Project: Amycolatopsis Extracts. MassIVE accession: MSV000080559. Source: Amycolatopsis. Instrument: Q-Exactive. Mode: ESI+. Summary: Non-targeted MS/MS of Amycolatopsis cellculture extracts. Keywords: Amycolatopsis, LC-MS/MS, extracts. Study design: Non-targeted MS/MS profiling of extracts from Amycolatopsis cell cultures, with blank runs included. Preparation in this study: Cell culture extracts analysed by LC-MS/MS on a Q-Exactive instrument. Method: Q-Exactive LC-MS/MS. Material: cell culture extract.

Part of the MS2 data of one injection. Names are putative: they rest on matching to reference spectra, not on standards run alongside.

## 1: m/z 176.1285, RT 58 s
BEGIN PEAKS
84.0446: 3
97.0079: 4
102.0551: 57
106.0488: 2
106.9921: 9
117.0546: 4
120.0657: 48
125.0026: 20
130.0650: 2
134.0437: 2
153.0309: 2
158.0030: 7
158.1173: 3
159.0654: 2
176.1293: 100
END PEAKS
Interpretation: Likely formula C8H17NO3 ([M+H]+, ion C8H18NO3+). Estimated probability 0.96.
Chance of each structure for C8H17NO3 [M+H]+: 2-(butan-2-ylamino)-3-hydroxybutanoic acid, CCC(C)NC(C(=O)O)C(C)O 0.15; butyl 2-amino-3-hydroxybutanoate, CCCCOC(=O)C(N)C(C)O 0.04; not listed 0.81
Assigned peaks: 84.0446 = C4H6NO+ loss of C4H12O2; 102.0551 = C4H8NO2+ loss of C4H10O; 117.0546 = C5H9O3+ loss of C3H9N; 120.0657 = C4H10NO3+ loss of C4H8; 158.1173 = C8H16NO2+ loss of H2O; 176.1293 = precursor

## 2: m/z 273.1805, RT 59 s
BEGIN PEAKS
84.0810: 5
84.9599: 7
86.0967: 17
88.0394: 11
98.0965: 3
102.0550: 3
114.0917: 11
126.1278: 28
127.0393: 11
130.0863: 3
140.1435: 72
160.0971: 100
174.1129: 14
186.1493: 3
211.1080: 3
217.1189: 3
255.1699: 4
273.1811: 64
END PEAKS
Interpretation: Ion formula probably C13H25N2O4+. Estimated probability 0.53.
Assigned peaks: 84.0810 = C5H10N+ loss of C8H15NO4; 86.0967 = C5H12N+ loss of C8H13NO4; 88.0394 = C3H6NO2+ loss of C10H19NO2; 114.0917 = C6H12NO+ loss of C7H13NO3; 126.1278 = C8H16N+ loss of C5H9NO4; 127.0393 = C6H7O3+ loss of C7H18N2O; 140.1435 = C9H18N+ loss of C4H7NO4; 160.0971 = C7H14NO3+ loss of C6H11NO; 174.1129 = C8H16NO3+ loss of C5H9NO; 273.1811 = precursor

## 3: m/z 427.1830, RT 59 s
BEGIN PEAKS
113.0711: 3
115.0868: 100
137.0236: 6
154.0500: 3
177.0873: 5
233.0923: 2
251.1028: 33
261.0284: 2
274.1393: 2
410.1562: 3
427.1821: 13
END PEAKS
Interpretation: Likely formula C18H26N4O8 ([M+H]+, ion C18H27N4O8+). Estimated probability 0.99.
Chance of each structure for C18H26N4O8 [M+H]+: NCCCC(NC(=O)c1cccc(O)c1O)C(=O)NC(CCCN(O)C=O)C(=O)O (in silico) 0.20; not listed 0.80
Assigned peaks: 115.0868 = C5H11N2O+; 137.0236 = C7H5O3+; 177.0873 = C6H13N2O4+; 251.1028 = C12H15N2O4+ loss of C6H12N2O4; 427.1821 = precursor

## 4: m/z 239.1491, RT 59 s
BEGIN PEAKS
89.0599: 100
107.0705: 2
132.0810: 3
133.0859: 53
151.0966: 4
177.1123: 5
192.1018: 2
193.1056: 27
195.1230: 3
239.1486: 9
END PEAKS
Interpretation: Composition C10H23O6+; not identified further. Likely class: Organooxygen compounds. May be an in-source fragment. Estimated probability 1.00.
Assigned peaks: 89.0599 = C4H9O2+ loss of C6H14O4; 133.0859 = C6H13O3+ loss of C4H10O3; 177.1123 = C8H17O4+ loss of C2H6O2; 239.1486 = precursor

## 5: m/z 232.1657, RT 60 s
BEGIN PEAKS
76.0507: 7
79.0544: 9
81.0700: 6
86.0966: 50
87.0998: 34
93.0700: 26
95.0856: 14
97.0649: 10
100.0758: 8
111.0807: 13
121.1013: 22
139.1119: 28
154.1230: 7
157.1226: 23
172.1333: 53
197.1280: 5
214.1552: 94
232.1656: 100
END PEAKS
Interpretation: Ion formula probably C10H22N3O3+. Estimated probability 0.51.
Assigned peaks: 79.0544 = C6H7+ loss of C4H15N3O3; 81.0700 = C6H9+ loss of C4H13N3O3; 86.0966 = C5H12N+ loss of C5H10N2O3; 93.0700 = C7H9+ loss of C3H13N3O3; 95.0856 = C7H11+ loss of C3H11N3O3; 97.0649 = C6H9O+ loss of C4H13N3O2; 100.0758 = C5H10NO+ loss of C5H12N2O2; 111.0807 = C7H11O+ loss of C3H11N3O2; 121.1013 = C9H13+ loss of CH9N3O3; 139.1119 = C9H15O+ loss of CH7N3O2; 154.1230 = C9H16NO+ loss of CH6N2O2; 157.1226 = C9H17O2+ loss of CH5N3O; 172.1333 = C9H18NO2+ loss of CH4N2O; 197.1280 = C10H17N2O2+ loss of H2O + NH3; 214.1552 = C10H20N3O2+ loss of H2O; 232.1656 = precursor

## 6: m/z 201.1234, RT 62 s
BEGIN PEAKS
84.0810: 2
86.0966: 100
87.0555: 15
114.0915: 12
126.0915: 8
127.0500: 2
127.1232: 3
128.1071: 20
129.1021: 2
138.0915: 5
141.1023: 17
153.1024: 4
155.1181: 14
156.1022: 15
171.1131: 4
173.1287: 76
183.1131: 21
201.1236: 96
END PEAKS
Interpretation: Likely formula C9H16N2O3 ([M+H]+, ion C9H17N2O3+). Likely class: Carboxylic acids and derivatives. Estimated probability 0.96.
Chance of each structure for C9H16N2O3 [M+H]+: CC(C)CC1N=C(O)C(CO)N=C1O 0.30; Cyclo-(Ile-Ser), CCC(C)C1NC(=O)C(CO)NC1=O 0.26; not listed 0.44
Assigned peaks: 86.0966 = C5H12N+ loss of C4H5NO3; 87.0555 = C3H7N2O+ loss of C6H10O2; 114.0915 = C6H12NO+ loss of C3H5NO2; 126.0915 = C7H12NO+ loss of C2H5NO2; 128.1071 = C7H14NO+ loss of C2H3NO2; 138.0915 = C8H12NO+ loss of CH5NO2; 141.1023 = C7H13N2O+ loss of C2H4O2; 155.1181 = C8H15N2O+ loss of CH2O2; 156.1022 = C8H14NO2+ loss of CH3NO; 173.1287 = C8H17N2O2+ loss of CO; 183.1131 = C9H15N2O2+ loss of H2O; 201.1236 = precursor

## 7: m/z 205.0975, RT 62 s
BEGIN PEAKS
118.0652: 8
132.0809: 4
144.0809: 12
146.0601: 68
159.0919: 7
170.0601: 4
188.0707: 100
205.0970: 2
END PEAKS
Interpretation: [M+H]+ of Tryptophan (C11H12N2O2); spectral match. NC(Cc1c[nH]c2ccccc12)C(=O)O The isomer O=C(O)CNCc1c[nH]c2ccccc12 fits about as well.
Assigned peaks: 118.0652 = C8H8N+ loss of C3H5NO2; 132.0809 = C9H10N+ loss of C2H3NO2; 144.0809 = C10H10N+ loss of CH3NO2; 146.0601 = C9H8NO+ loss of C2H5NO; 159.0919 = C10H11N2+ loss of CH2O2; 170.0601 = C11H8NO+ loss of H2O + NH3; 188.0707 = C11H10NO2+ loss of NH3; 205.0970 = precursor

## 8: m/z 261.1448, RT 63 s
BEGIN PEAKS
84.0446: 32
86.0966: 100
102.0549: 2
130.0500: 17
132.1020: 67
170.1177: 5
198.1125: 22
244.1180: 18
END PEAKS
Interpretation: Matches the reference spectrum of gamma-Glutamylleucine. Formula C11H20N2O5, ion [M+H]+, structure CC(C)CC(NC(=O)CCC(N)C(=O)O)C(=O)O. A positional isomer or stereoisomer could give the same spectrum.
Assigned peaks: 84.0446 = C4H6NO+ loss of C7H15NO4; 86.0966 = C5H12N+ loss of C6H9NO5; 102.0549 = C4H8NO2+ loss of C7H13NO3; 130.0500 = C5H8NO3+ loss of C6H13NO2; 132.1020 = C6H14NO2+ loss of C5H7NO3; 170.1177 = C9H16NO2+ loss of C2H5NO3; 198.1125 = C10H16NO3+ loss of CH5NO2; 244.1180 = C11H18NO5+ loss of NH3

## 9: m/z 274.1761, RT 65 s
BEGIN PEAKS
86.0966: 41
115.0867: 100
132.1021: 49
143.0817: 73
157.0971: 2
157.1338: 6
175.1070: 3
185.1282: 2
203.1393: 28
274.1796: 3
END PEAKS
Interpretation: Likely formula C12H23N3O4 ([M+H]+, ion C12H24N3O4+). Estimated probability 1.00.
Chance of each structure for C12H23N3O4 [M+H]+: Ala-Ala-Leu, CC(C)CC(NC(=O)C(C)NC(=O)C(C)N)C(=O)O 0.19; Ala-Ala-Ile, CCC(C)C(NC(=O)C(C)NC(=O)C(C)N)C(=O)O 0.14; not listed 0.67
Assigned peaks: 86.0966 = C5H12N+ loss of C7H12N2O4; 115.0867 = C5H11N2O+ loss of C7H13NO3; 132.1021 = C6H14NO2+ loss of C6H10N2O2; 143.0817 = C6H11N2O2+ loss of C6H13NO2; 157.1338 = C8H17N2O+ loss of C4H7NO3; 203.1393 = C9H19N2O3+ loss of C3H5NO; 274.1796 = precursor

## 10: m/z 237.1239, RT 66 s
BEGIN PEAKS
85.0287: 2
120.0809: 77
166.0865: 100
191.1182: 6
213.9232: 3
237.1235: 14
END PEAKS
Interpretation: Likely formula C12H16N2O3 ([M+H]+, ion C12H17N2O3+). Likely class: Carboxylic acids and derivatives. Estimated probability 1.00.
Chance of each structure for C12H16N2O3 [M+H]+: Ala-phe, CC(N)C(=O)NC(Cc1ccccc1)C(=O)O 0.31; not listed 0.69
Assigned peaks: 120.0809 = C8H10N+ loss of C4H7NO3; 166.0865 = C9H12NO2+ loss of C3H5NO; 191.1182 = C11H15N2O+ loss of CH2O2; 237.1235 = precursor

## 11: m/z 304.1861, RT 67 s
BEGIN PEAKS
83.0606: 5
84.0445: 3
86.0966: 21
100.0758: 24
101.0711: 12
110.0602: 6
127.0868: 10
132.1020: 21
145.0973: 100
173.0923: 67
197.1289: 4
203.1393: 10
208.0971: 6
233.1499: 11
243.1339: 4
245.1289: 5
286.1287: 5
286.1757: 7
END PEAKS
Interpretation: Likely formula C13H25N3O5 ([M+H]+, ion C13H26N3O5+). Estimated probability 0.98.
Chance of each structure for C13H25N3O5 [M+H]+: Ala-Thr-Leu, CC(C)CC(NC(=O)C(NC(=O)C(C)N)C(C)O)C(=O)O 0.11; Thr-Ala-Leu, CC(C)CC(NC(=O)C(C)NC(=O)C(N)C(C)O)C(=O)O 0.06; Ala-Thr-Ile, CCC(C)C(NC(=O)C(NC(=O)C(C)N)C(C)O)C(=O)O 0.04; not listed 0.79
Assigned peaks: 83.0606 = C4H7N2+; 86.0966 = C5H12N+; 100.0758 = C5H10NO+; 101.0711 = C4H9N2O+; 110.0602 = C6H8NO+ loss of C7H18N2O4; 127.0868 = C6H11N2O+ loss of C7H15NO4; 132.1020 = C6H14NO2+ loss of C7H12N2O3; 145.0973 = C6H13N2O2+ loss of C7H13NO3; 173.0923 = C7H13N2O3+ loss of C6H13NO2; 197.1289 = C10H17N2O2+ loss of C3H9NO3; 203.1393 = C9H19N2O3+ loss of C4H7NO2; 208.0971 = C11H14NO3+ loss of C2H12N2O2; 233.1499 = C10H21N2O4+ loss of C3H5NO; 243.1339 = C11H19N2O4+ loss of C2H7NO; 286.1757 = C13H24N3O4+ loss of H2O

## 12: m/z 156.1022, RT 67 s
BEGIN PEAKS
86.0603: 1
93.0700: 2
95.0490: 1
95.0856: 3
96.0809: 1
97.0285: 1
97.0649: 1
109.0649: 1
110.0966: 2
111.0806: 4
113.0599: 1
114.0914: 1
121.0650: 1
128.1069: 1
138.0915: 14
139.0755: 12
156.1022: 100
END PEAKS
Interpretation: Likely formula C8H13NO2 ([M+H]+, ion C8H14NO2+). Estimated probability 0.96.
Assigned peaks: 86.0603 = C4H8NO+ loss of C4H6O; 93.0700 = C7H9+ loss of CH5NO2; 95.0490 = C6H7O+ loss of C2H7NO; 95.0856 = C7H11+ loss of CH3NO2; 96.0809 = C6H10N+ loss of C2H4O2; 97.0285 = C5H5O2+ loss of C3H9N; 97.0649 = C6H9O+ loss of C2H5NO; 109.0649 = C7H9O+ loss of CH5NO; 110.0966 = C7H12N+ loss of CH2O2; 111.0806 = C7H11O+ loss of CH3NO; 113.0599 = C6H9O2+ loss of C2H5N; 114.0914 = C6H12NO+ loss of C2H2O; 121.0650 = C8H9O+ loss of H2O + NH3; 128.1069 = C7H14NO+ loss of CO; 138.0915 = C8H12NO+ loss of H2O; 139.0755 = C8H11O2+ loss of NH3; 156.1022 = precursor

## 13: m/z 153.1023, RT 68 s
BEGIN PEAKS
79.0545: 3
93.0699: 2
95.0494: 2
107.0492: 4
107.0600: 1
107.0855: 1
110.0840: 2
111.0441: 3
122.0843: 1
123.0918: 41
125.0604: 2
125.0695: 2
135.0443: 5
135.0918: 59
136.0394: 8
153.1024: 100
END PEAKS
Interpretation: Composition C8H13N2O+; not identified further. Estimated probability 0.98.
Chance of each structure for C8H12N2O [M+H]+: 2-(3,6-dimethylpyrazin-2-yl)ethanol, Cc1cnc(C)c(CCO)n1 0.12; Cc1cnc(CCO)c(C)n1 (in silico) 0.04; not listed 0.84
Assigned peaks: 79.0545 = C6H7+ loss of C2H6N2O; 107.0492 = C7H7O+ loss of CH6N2; 123.0918 = C7H11N2+ loss of CH2O; 135.0918 = C8H11N2+ loss of H2O; 153.1024 = precursor

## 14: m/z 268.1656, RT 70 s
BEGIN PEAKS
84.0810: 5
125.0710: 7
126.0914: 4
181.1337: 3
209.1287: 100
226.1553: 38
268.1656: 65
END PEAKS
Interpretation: Composition C13H22N3O3+; not identified further. Estimated probability 1.00.
Assigned peaks: 84.0810 = C5H10N+ loss of C8H12N2O3; 125.0710 = C6H9N2O+ loss of C7H13NO2; 126.0914 = C7H12NO+ loss of C6H10N2O2; 209.1287 = C11H17N2O2+ loss of C2H5NO; 226.1553 = C11H20N3O2+ loss of C2H2O; 268.1656 = precursor

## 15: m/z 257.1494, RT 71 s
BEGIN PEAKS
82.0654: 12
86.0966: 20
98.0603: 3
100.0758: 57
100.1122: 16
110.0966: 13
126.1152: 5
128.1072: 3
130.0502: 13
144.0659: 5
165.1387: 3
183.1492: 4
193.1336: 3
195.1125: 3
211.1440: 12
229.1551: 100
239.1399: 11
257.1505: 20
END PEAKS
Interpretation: Composition C12H21N2O4+; not identified further. Estimated probability 0.98.
Assigned peaks: 82.0654 = C5H8N+ loss of C7H13NO4; 86.0966 = C5H12N+ loss of C7H9NO4; 100.0758 = C5H10NO+ loss of C7H11NO3; 100.1122 = C6H14N+ loss of C6H7NO4; 110.0966 = C7H12N+ loss of C5H9NO4; 130.0502 = C5H8NO3+ loss of C7H13NO; 144.0659 = C6H10NO3+ loss of C6H11NO; 211.1440 = C11H19N2O2+ loss of CH2O2; 229.1551 = C11H21N2O3+ loss of CO; 239.1399 = C12H19N2O3+ loss of H2O; 257.1505 = precursor

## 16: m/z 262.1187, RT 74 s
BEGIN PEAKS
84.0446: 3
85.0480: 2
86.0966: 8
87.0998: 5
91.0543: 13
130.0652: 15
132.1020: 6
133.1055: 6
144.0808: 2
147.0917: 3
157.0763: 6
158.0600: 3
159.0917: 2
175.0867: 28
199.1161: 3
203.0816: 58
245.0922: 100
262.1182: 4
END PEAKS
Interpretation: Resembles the [M+H]+ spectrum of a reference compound (O=C(O)CNCc1c[nH]c2ccccc12, m/z 205.0972); the precursor differs by +C2H3NO. Ion C13H16N3O3+, neutral C13H15N3O3. The scaffold is a hypothesis.
Assigned peaks: 130.0652 = C9H8N+ loss of C4H8N2O3; 144.0808 = C10H10N+ loss of C3H6N2O3; 159.0917 = C10H11N2+ loss of C3H5NO3; 175.0867 = C10H11N2O+ loss of C3H5NO2; 203.0816 = C11H11N2O2+ loss of C2H5NO; 245.0922 = C13H13N2O3+ loss of NH3; 262.1182 = precursor

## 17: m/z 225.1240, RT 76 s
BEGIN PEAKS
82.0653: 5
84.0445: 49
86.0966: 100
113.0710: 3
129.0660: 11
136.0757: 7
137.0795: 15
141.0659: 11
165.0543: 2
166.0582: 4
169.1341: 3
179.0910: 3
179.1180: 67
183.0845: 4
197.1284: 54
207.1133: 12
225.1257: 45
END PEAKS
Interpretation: Composition C11H17N2O3+; not identified further. Estimated probability 1.00.
Assigned peaks: 82.0653 = C5H8N+ loss of C6H9NO3; 84.0445 = C4H6NO+ loss of C7H11NO2; 86.0966 = C5H12N+ loss of C6H5NO3; 129.0660 = C5H9N2O2+ loss of C6H8O; 136.0757 = C8H10NO+ loss of C3H7NO2; 141.0659 = C6H9N2O2+ loss of C5H8O; 179.1180 = C10H15N2O+ loss of CH2O2; 197.1284 = C10H17N2O2+ loss of CO; 207.1133 = C11H15N2O2+ loss of H2O; 225.1257 = precursor

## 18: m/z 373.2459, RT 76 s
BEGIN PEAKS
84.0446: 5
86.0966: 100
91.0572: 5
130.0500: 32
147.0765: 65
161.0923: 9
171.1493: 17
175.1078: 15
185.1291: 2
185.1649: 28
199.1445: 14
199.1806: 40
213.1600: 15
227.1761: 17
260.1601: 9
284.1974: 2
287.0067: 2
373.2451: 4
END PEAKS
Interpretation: Likely formula C17H32N4O5 ([M+H]+, ion C17H33N4O5+). Estimated probability 0.96.
Assigned peaks: 84.0446 = C4H6NO+; 86.0966 = C5H12N+; 130.0500 = C5H8NO3+; 147.0765 = C5H11N2O3+; 161.0923 = C6H13N2O3+; 171.1493 = C9H19N2O+; 175.1078 = C7H15N2O3+ loss of C10H18N2O2; 185.1649 = C10H21N2O+ loss of C7H12N2O4; 199.1445 = C10H19N2O2+ loss of C7H14N2O3; 199.1806 = C11H23N2O+ loss of C6H10N2O4; 213.1600 = C11H21N2O2+ loss of C6H12N2O3; 227.1761 = C12H23N2O2+ loss of C5H10N2O3; 260.1601 = C11H22N3O4+ loss of C6H11NO; 373.2451 = precursor

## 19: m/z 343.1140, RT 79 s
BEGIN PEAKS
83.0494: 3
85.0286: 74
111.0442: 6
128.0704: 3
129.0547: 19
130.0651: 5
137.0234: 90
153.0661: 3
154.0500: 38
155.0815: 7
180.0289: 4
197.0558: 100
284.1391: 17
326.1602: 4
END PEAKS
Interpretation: Composition C14H19N2O8+; not identified further. Estimated probability 0.95.
Assigned peaks: 85.0286 = C4H5O2+; 111.0442 = C6H7O2+; 129.0547 = C6H9O3+; 130.0651 = C9H8N+; 137.0234 = C7H5O3+; 154.0500 = C7H8NO3+ loss of C7H11NO5; 155.0815 = C7H11N2O2+ loss of C7H8O6; 197.0558 = C8H9N2O4+ loss of C6H10O4

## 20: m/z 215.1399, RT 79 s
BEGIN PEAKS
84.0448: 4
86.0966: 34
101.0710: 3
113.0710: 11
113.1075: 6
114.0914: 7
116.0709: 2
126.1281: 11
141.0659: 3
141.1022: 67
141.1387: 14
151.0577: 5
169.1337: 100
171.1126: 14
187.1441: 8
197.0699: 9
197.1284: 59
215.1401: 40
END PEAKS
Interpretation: Likely formula C10H18N2O3 ([M+H]+, ion C10H19N2O3+). Estimated probability 0.95.
Chance of each structure for C10H18N2O3 [M+H]+: CC(C)CC1NC(=O)C(C(C)O)NC1=O 0.18; 3-butan-2-yl-6-(1-hydroxyethyl)piperazine-2,5-dione, CCC(C)C1NC(=O)C(C(C)O)NC1=O (in silico) 0.10; CC(C)CC1NC(C(C)C(=O)O)NC1=O 0.03; not listed 0.69
Assigned peaks: 84.0448 = C4H6NO+ loss of C6H13NO2; 86.0966 = C5H12N+ loss of C5H7NO3; 113.0710 = C5H9N2O+ loss of C5H10O2; 113.1075 = C6H13N2+ loss of C4H6O3; 114.0914 = C6H12NO+ loss of C4H7NO2; 126.1281 = C8H16N+ loss of C2H3NO3; 141.1022 = C7H13N2O+ loss of C3H6O2; 141.1387 = C8H17N2+ loss of C2H2O3; 169.1337 = C9H17N2O+ loss of CH2O2; 171.1126 = C8H15N2O2+ loss of C2H4O; 187.1441 = C9H19N2O2+ loss of CO; 197.1284 = C10H17N2O2+ loss of H2O; 215.1401 = precursor
